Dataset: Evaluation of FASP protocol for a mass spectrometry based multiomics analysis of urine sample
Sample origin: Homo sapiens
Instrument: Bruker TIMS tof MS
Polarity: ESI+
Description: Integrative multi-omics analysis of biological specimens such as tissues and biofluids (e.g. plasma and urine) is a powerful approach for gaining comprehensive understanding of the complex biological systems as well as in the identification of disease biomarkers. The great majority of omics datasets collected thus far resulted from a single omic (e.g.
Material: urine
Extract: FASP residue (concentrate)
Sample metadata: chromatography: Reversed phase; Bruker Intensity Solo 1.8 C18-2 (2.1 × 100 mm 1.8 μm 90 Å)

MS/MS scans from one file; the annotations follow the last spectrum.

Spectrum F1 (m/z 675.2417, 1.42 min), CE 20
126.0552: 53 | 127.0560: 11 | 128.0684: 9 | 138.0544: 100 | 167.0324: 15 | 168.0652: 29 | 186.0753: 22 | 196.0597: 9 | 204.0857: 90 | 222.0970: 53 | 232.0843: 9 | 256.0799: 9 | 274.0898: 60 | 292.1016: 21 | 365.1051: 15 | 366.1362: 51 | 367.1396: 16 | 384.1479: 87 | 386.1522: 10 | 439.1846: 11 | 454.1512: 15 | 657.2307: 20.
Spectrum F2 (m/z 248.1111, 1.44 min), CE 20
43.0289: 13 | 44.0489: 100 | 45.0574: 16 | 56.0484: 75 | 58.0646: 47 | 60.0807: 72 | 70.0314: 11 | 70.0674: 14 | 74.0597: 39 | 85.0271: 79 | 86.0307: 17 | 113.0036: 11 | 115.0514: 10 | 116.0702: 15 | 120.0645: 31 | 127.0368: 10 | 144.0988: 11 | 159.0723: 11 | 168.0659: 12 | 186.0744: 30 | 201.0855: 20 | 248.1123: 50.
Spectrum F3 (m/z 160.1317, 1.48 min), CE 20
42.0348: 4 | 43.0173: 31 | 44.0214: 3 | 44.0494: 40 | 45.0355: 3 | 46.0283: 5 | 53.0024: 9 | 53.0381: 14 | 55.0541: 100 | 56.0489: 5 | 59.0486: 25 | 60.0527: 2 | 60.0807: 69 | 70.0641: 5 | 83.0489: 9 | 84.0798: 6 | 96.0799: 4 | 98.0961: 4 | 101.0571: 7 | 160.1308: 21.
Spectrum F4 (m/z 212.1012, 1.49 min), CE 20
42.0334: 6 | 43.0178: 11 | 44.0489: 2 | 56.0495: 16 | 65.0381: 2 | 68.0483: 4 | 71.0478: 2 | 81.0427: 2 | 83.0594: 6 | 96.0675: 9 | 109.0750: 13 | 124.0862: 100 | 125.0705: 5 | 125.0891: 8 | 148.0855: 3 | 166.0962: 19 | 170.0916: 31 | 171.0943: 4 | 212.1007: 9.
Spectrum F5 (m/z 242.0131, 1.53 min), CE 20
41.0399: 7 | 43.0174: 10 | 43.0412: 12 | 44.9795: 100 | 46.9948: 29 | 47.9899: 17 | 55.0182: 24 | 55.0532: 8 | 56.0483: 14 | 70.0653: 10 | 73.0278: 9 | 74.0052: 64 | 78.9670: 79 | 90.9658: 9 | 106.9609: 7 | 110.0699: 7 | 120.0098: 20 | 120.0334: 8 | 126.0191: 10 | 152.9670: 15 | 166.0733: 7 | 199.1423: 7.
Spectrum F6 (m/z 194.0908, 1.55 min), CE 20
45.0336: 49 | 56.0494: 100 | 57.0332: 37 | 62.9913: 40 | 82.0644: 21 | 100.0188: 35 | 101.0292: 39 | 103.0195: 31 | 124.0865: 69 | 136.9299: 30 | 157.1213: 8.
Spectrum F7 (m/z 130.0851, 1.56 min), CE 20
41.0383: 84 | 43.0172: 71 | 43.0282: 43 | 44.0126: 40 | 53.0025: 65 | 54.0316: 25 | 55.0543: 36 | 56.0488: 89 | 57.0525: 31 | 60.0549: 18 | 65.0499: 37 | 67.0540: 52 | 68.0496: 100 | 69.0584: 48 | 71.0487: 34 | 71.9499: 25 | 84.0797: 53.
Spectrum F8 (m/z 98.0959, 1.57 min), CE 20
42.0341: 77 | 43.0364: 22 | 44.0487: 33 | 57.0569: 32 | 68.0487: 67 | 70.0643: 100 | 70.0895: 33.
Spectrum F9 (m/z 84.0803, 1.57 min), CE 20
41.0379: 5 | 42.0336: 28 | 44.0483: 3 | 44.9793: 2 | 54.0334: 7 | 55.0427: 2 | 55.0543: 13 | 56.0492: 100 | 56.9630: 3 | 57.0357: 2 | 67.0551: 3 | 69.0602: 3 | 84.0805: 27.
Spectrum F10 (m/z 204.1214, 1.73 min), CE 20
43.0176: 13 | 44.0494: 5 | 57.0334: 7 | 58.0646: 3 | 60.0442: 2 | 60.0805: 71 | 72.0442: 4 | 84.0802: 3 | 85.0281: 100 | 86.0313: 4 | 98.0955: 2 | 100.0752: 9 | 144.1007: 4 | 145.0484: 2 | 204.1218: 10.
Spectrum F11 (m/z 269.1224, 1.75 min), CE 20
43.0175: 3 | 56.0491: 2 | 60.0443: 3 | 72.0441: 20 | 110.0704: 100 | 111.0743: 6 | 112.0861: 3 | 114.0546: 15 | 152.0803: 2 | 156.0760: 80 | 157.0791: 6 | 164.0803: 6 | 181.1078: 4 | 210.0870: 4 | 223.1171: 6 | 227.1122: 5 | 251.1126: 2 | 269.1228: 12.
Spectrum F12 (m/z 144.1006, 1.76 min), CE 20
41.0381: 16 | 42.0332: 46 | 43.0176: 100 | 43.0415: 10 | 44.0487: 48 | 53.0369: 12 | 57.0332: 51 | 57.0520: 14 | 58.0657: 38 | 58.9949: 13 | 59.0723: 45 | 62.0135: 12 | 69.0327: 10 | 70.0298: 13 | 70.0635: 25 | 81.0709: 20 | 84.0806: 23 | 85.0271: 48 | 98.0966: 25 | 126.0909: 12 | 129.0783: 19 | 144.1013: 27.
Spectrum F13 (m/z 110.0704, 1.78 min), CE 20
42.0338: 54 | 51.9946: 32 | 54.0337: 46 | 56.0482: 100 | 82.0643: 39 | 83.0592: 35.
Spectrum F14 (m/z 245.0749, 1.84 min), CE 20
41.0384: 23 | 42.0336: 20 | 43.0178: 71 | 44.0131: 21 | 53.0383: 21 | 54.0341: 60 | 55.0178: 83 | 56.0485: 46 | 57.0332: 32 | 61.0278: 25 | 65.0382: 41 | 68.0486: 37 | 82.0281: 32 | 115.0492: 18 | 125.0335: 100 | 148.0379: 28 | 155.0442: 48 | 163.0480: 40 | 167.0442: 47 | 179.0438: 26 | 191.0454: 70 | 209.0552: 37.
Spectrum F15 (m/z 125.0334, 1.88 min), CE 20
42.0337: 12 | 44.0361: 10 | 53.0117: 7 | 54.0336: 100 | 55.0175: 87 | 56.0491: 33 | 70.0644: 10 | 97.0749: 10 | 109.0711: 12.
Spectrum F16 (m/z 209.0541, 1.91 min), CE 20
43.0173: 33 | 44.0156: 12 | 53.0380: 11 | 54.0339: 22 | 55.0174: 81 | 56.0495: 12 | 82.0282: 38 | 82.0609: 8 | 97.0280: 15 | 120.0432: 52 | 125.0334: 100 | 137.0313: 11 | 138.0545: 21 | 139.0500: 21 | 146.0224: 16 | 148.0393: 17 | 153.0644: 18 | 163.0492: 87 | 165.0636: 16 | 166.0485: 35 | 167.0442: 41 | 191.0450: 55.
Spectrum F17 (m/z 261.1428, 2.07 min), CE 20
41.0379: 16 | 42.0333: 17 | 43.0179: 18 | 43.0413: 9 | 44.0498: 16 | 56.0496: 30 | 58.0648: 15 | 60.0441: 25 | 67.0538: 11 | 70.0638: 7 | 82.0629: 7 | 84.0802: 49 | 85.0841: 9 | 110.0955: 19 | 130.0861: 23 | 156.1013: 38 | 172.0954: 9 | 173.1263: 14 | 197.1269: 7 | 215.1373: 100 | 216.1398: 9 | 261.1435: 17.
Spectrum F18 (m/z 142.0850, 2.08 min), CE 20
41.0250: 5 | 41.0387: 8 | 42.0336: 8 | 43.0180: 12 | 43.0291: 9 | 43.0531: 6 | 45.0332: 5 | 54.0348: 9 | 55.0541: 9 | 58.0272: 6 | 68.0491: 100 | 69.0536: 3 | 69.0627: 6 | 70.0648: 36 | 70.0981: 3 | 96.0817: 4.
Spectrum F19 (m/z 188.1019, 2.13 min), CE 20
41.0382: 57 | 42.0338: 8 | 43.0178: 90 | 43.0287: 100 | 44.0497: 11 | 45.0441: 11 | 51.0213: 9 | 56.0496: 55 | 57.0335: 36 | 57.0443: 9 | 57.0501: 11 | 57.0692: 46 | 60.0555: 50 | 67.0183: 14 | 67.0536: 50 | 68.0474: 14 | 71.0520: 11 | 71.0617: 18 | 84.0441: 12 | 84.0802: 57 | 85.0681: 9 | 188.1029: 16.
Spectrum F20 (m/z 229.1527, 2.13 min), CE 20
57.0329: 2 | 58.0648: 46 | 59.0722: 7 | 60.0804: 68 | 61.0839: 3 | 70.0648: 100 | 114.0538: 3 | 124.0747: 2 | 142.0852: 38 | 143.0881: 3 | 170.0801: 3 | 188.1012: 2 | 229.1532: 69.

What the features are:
F1 (675.2417): 3'-SLN, CC(=O)NC1C(O)OC(CO)C(OC2OC(CO)C(O)C(OC3(C(=O)O)CC(O)C(NC(C)=O)C(C(O)C(O)CO)O3)C2O)C1O or a close isomer (C25H42N2O19, [M+H]+).
Fragment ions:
m/z 138.0544 C7H8NO2+
m/z 167.0324 C8H7O4+
m/z 168.0652 C8H10NO3+
m/z 186.0753 C8H12NO4+
m/z 196.0597 C9H10NO4+
m/z 204.0857 C8H14NO5+
m/z 256.0799 C11H14NO6+
m/z 274.0898 C11H16NO7+
m/z 365.1051 C14H21O11+
m/z 366.1362 C14H24NO10+
m/z 384.1479 C14H26NO11+
m/z 454.1512 C17H28NO13+
m/z 657.2307 C25H41N2O18+ loss of H2O
F2 (248.1111): acylcarnitine; CAR 3:1;O2; C10H17NO6; [M+H]+.
Fragment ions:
m/z 44.0489 C2H6N+
m/z 56.0484 C3H6N+
m/z 58.0646 C3H8N+
m/z 60.0807 C3H10N+
m/z 74.0597 C3H8NO+
m/z 85.0271 C4H5O2+
m/z 116.0702 C5H10NO2+
m/z 120.0645 C4H10NO3+
m/z 186.0744 C8H12NO4+ loss of C2H6O2
m/z 248.1123 C10H18NO6+ (precursor)
F3 (160.1317): Ion formula C8H18NO2+; adduct and structure open.
Fragment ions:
m/z 43.0173 C2H3O+
m/z 44.0494 C2H6N+
m/z 46.0283 CH4NO+
m/z 53.0024 C3HO+
m/z 53.0381 C4H5+
m/z 55.0541 C4H7+
m/z 56.0489 C3H6N+
m/z 59.0486 C3H7O+
m/z 60.0807 C3H10N+
m/z 70.0641 C4H8N+ loss of C4H10O2
m/z 83.0489 C5H7O+ loss of C3H11NO
m/z 84.0798 C5H10N+ loss of C3H8O2
m/z 160.1308 C8H18NO2+ (precursor)
F4 (212.1012): Level 3: related to the [M+H]+ ion of N-Acetylhistidine, CC(=O)NC(Cc1c[nH]cn1)C(=O)O, with +CH2 (+14.0157 Da). Likely C9H13N3O3, observed as [M+H]+. Reads as one more CH2 (methylated form or homolog). Treat the relationship as a lead only.
Fragment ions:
m/z 42.0334 C2H4N+
m/z 43.0178 C2H3O+
m/z 56.0495 C3H6N+
m/z 68.0483 C4H6N+
m/z 83.0594 C4H7N2+
m/z 109.0750 C6H9N2+
m/z 124.0862 C6H10N3+ loss of C3H4O3
m/z 148.0855 C8H10N3+ loss of CH2O2 + H2O
m/z 166.0962 C8H12N3O+ loss of CH2O2
m/z 170.0916 C7H12N3O2+ loss of C2H2O
m/z 212.1007 C9H14N3O3+ (precursor)
F5 (242.0131): Ion C6H12NO5S2+, likely [M+H]+ of C6H11NO5S2; structure open. Class: Carboxylic acids and derivatives. Confidence 0.96.
Fragment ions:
m/z 43.0174 C2H3O+
m/z 44.9795 CHS+
m/z 46.9948 CH3S+
m/z 55.0182 C3H3O+
m/z 55.0532 C4H7+
m/z 56.0483 C3H6N+
m/z 70.0653 C4H8N+
m/z 73.0278 C3H5O2+
m/z 74.0052 C2H4NS+
m/z 78.9670 CH3S2+
m/z 90.9658 C2H3S2+
m/z 106.9609 C2H3OS2+
m/z 120.0098 C3H6NO2S+
m/z 152.9670 C3H5O3S2+ loss of C3H7NO2
Chance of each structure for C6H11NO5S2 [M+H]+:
33% 3-Mercaptolactate-cysteine disulfide, NC(CSSCC(O)C(=O)O)C(=O)O
67% none of these
F6 (194.0908): Ion formula C9H12N3O2+; adduct and structure open. This ion alone may not settle the call.
Fragment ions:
m/z 45.0336 C2H5O+
m/z 56.0494 C3H6N+
m/z 57.0332 C3H5O+
m/z 82.0644 C5H8N+
m/z 124.0865 C6H10N3+ loss of C3H2O2
F7 (130.0851): Ion formula C6H12NO2+; adduct and structure open. May be an in-source fragment. Confidence 1.00.
Fragment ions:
m/z 41.0383 C3H5+ loss of C3H7NO2
m/z 43.0172 C2H3O+ loss of C4H9NO
m/z 44.0126 CH2NO+ loss of C5H10O
m/z 53.0025 C3HO+ loss of C3H11NO
m/z 55.0543 C4H7+ loss of C2H5NO2
m/z 56.0488 C3H6N+ loss of C3H6O2
m/z 67.0540 C5H7+ loss of CH5NO2
m/z 68.0496 C4H6N+ loss of C2H6O2
m/z 71.0487 C4H7O+ loss of C2H5NO
m/z 84.0797 C5H10N+ loss of CH2O2
F8 (98.0959): Ion formula C6H12N+; adduct and structure open.
Fragment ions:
m/z 42.0341 C2H4N+ loss of C4H8
m/z 44.0487 C2H6N+ loss of C4H6
m/z 68.0487 C4H6N+ loss of C2H6
m/z 70.0643 C4H8N+ loss of C2H4
Chance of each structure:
10% 1-methylpiperidin-3-ol, CN1CCCC(O)C1 as [M+H-H2O]+
5% 1-methyl-1-azoniabicyclo[3.1.0]hexane, C[N+]12CCCC1C2 as [M]+
3% 1-ethyl-3,4-dihydro-2H-pyrrol-1-ium, CC[N+]1=CCCC1 as [M]+
82% none of these
F9 (84.0803): Ion formula C5H10N+; adduct and structure open. May be an in-source fragment. Confidence 1.00.
Fragment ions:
m/z 41.0379 C3H5+ loss of C2H5N
m/z 42.0336 C2H4N+ loss of C3H6
m/z 54.0334 C3H4N+ loss of C2H6
m/z 55.0543 C4H7+ loss of CH3N
m/z 56.0492 C3H6N+ loss of C2H4
m/z 84.0805 C5H10N+ (precursor)
F10 (204.1214): Acetylcarnitine, C9H18NO4, [M]+, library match (level 2). SMILES OC(=O)CC(C[N+](C)(C)C)OC(C)=O. (Lipids and lipid-like molecules > Fatty Acyls).
Fragment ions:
m/z 43.0176 C2H3O+
m/z 44.0494 C2H6N+
m/z 57.0334 C3H5O+
m/z 58.0646 C3H8N+ dimethyliminium
m/z 60.0805 C3H10N+ protonated trimethylamine
m/z 84.0802 C5H10N+
m/z 85.0281 C4H5O2+ acylcarnitine marker
m/z 144.1007 C7H14NO2+ loss of C2H4O2
m/z 145.0484 C6H9O4+ (*CC(CC(=O)O)OC(C)=O)
m/z 204.1218 C9H18NO4+ (precursor)
F11 (269.1224): Putatively N-Acetyl-L-carnosine (C11H16N4O4, [M+H]+): CC(=O)NCCC(=O)NC(Cc1cnc[nH]1)C(=O)O. Compound class: Organic acids and derivatives > Peptidomimetics.
Fragment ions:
m/z 60.0443 C2H6NO+
m/z 72.0441 C3H6NO+
m/z 110.0704 C5H8N3+ histidine immonium
m/z 114.0546 C5H8NO2+ (*C(=O)CCNC(C)=O)
m/z 156.0760 C6H10N3O2+ (*NC(Cc1cnc[nH]1)C(=O)O)
m/z 164.0803 C8H10N3O+
m/z 181.1078 C8H13N4O+ loss of C3H4O3
m/z 223.1171 C10H15N4O2+ loss of CH2O2
m/z 227.1122 C9H15N4O3+ loss of C2H2O
m/z 251.1126 C11H15N4O3+ loss of H2O
m/z 269.1228 C11H17N4O4+ (precursor)
F12 (144.1006): Ion formula C7H14NO2+; adduct and structure open.
Fragment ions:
m/z 41.0381 C3H5+
m/z 42.0332 C2H4N+
m/z 43.0176 C2H3O+
m/z 44.0487 C2H6N+
m/z 57.0332 C3H5O+ loss of C4H9NO
m/z 69.0327 C4H5O+ loss of C3H9NO
m/z 84.0806 C5H10N+ loss of C2H4O2
m/z 85.0271 C4H5O2+ loss of C3H9N
m/z 98.0966 C6H12N+ loss of CH2O2
m/z 126.0909 C7H12NO+ loss of H2O
m/z 144.1013 C7H14NO2+ (precursor)
F13 (110.0704): Ion formula C5H8N3+; adduct and structure open. May be an in-source fragment.
Fragment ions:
m/z 42.0338 C2H4N+ loss of C3H4N2
m/z 54.0337 C3H4N+ loss of C2H4N2
m/z 56.0482 C3H6N+ loss of C2H2N2
m/z 83.0592 C4H7N2+ loss of HCN
F14 (245.0749): Ion C9H13N2O6+, likely [M+H]+ of C9H12N2O6; structure open. Confidence 1.00.
Fragment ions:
m/z 41.0384 C3H5+
m/z 42.0336 C2H4N+
m/z 43.0178 C2H3O+
m/z 44.0131 CH2NO+
m/z 53.0383 C4H5+
m/z 54.0341 C3H4N+
m/z 55.0178 C3H3O+
m/z 56.0485 C3H6N+
m/z 57.0332 C3H5O+
m/z 61.0278 C2H5O2+
m/z 65.0382 C5H5+
m/z 68.0486 C4H6N+
m/z 82.0281 C4H4NO+
m/z 115.0492 C4H7N2O2+
m/z 125.0335 C5H5N2O2+
m/z 148.0379 C8H6NO2+ loss of CH7NO4
m/z 155.0442 C6H7N2O3+ loss of C3H6O3
m/z 163.0480 C8H7N2O2+ loss of CH6O4
m/z 167.0442 C7H7N2O3+ loss of C2H6O3
m/z 179.0438 C8H7N2O3+ loss of CH6O3
m/z 209.0552 C9H9N2O4+ loss of 2 H2O
Chance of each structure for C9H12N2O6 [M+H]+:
35% Pseudouridine, O=c1[nH]cc(C2OC(CO)C(O)C2O)c(=O)[nH]1
7% 5-(3,4,5-trihydroxyoxan-2-yl)-1H-pyrimidine-2,4-dione, O=c1[nH]cc(C2OCC(O)C(O)C2O)c(=O)[nH]1
5% O=C1C=NC(C2OC(CO)C(O)C2O)C(=O)N1
4% O=C1N=NC=C1C1OC(CO)C(O)C(O)C1O
3% O=c1cc(C2OC(CO)C(O)C2O)[nH]c(=O)[nH]1
46% none of these
F15 (125.0334): Ion formula C5H5N2O2+; adduct and structure open. Confidence 0.99.
Fragment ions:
m/z 42.0337 C2H4N+ loss of C3HNO2
m/z 54.0336 C3H4N+ loss of C2HNO2
m/z 55.0175 C3H3O+ loss of C2H2N2O
F16 (209.0541): Best ion formula, uncertain: C9H9N2O4+. Confidence 0.52.
Fragment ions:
m/z 43.0173 C2H3O+
m/z 53.0380 C4H5+
m/z 54.0339 C3H4N+
m/z 55.0174 C3H3O+
m/z 56.0495 C3H6N+
m/z 82.0282 C4H4NO+
m/z 97.0280 C5H5O2+
m/z 120.0432 C7H6NO+ loss of C2H3NO3
m/z 125.0334 C5H5N2O2+ loss of C4H4O2
m/z 138.0545 C7H8NO2+ loss of C2HNO2
m/z 139.0500 C6H7N2O2+ loss of C3H2O2
m/z 153.0644 C7H9N2O2+ loss of C2O2
m/z 163.0492 C8H7N2O2+ loss of CH2O2
m/z 166.0485 C8H8NO3+ loss of HNCO
m/z 167.0442 C7H7N2O3+ loss of C2H2O
F17 (261.1428): Ion C11H21N2O5+, likely [M+H]+ of C11H20N2O5; structure open.
Fragment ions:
m/z 41.0379 C3H5+
m/z 42.0333 C2H4N+
m/z 43.0179 C2H3O+
m/z 44.0498 C2H6N+
m/z 56.0496 C3H6N+
m/z 58.0648 C3H8N+
m/z 60.0441 C2H6NO+
m/z 67.0538 C5H7+
m/z 70.0638 C4H8N+
m/z 84.0802 C5H10N+
m/z 110.0955 C7H12N+
m/z 130.0861 C6H12NO2+
m/z 156.1013 C8H14NO2+
m/z 172.0954 C8H14NO3+ loss of C3H7NO2
m/z 173.1263 C8H17N2O2+ loss of C3H4O3
m/z 197.1269 C10H17N2O2+ loss of CH2O2 + H2O
m/z 215.1373 C10H19N2O3+ loss of CH2O2
m/z 261.1435 C11H21N2O5+ (precursor)
Chance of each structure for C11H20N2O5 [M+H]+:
15% CC(=O)NC(CCCCNC(C)C(=O)O)C(=O)O
85% none of these
F18 (142.0850): Ion formula C7H12NO2+; adduct and structure open. May be an in-source fragment. Confidence 0.99.
Fragment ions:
m/z 41.0387 C3H5+
m/z 42.0336 C2H4N+
m/z 43.0180 C2H3O+ loss of C5H9NO
m/z 43.0531 C3H7+ loss of C4H5NO2
m/z 45.0332 C2H5O+ loss of C5H7NO
m/z 55.0541 C4H7+ loss of C3H5NO2
m/z 68.0491 C4H6N+ loss of C3H6O2
m/z 70.0648 C4H8N+ loss of C3H4O2
F19 (188.1019): Ion C7H14N3O3+, likely [M+H]+ of C7H13N3O3; structure open. Confidence 0.93.
Fragment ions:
m/z 41.0382 C3H5+
m/z 42.0338 C2H4N+
m/z 43.0178 C2H3O+
m/z 44.0497 C2H6N+
m/z 56.0496 C3H6N+
m/z 57.0335 C3H5O+
m/z 57.0443 C2H5N2+
m/z 57.0692 C4H9+
m/z 67.0183 C4H3O+
m/z 67.0536 C5H7+
m/z 84.0441 C4H6NO+
m/z 84.0802 C5H10N+
m/z 188.1029 C7H14N3O3+ (precursor)
Chance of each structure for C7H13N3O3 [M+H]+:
22% 6-(diaminomethylideneamino)-2-oxohexanoic acid, NC(N)=NCCCCC(=O)C(=O)O
14% 5-guanidino-3-methyl-2-oxopentanoic acid, CC(CCNC(=N)N)C(=O)C(=O)O
64% none of these
F20 (229.1527): Ion formula C11H21N2O3+; adduct and structure open. Class: Carboxylic acids and derivatives.
Fragment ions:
m/z 58.0648 C3H8N+
m/z 60.0804 C3H10N+
m/z 70.0648 C4H8N+
m/z 142.0852 C7H12NO2+ loss of C4H9NO
m/z 229.1532 C11H21N2O3+ (precursor)
Chance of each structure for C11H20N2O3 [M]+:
30% Tmap, CC(C(=O)N1CCCC1C(=O)[O-])[N+](C)(C)C
70% none of these
